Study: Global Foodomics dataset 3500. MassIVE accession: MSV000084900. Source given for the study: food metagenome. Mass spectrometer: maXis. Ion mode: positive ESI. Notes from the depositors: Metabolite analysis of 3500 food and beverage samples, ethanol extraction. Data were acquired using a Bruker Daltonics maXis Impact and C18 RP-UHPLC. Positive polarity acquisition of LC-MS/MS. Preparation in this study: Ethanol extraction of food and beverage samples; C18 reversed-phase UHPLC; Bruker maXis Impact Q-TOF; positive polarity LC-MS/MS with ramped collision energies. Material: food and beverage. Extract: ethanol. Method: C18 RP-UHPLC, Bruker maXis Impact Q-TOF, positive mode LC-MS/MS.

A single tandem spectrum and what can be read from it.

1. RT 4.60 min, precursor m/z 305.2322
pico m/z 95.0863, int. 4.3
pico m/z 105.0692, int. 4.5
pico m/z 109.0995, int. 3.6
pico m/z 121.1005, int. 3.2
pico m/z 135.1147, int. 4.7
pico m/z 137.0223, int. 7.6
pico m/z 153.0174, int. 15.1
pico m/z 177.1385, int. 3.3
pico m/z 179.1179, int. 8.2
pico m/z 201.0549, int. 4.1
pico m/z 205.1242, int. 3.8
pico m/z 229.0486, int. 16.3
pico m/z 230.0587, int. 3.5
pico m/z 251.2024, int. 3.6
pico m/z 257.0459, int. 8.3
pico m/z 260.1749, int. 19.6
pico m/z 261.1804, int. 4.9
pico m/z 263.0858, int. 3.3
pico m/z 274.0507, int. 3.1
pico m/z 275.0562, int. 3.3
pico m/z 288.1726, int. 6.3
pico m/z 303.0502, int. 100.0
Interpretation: Not annotated.
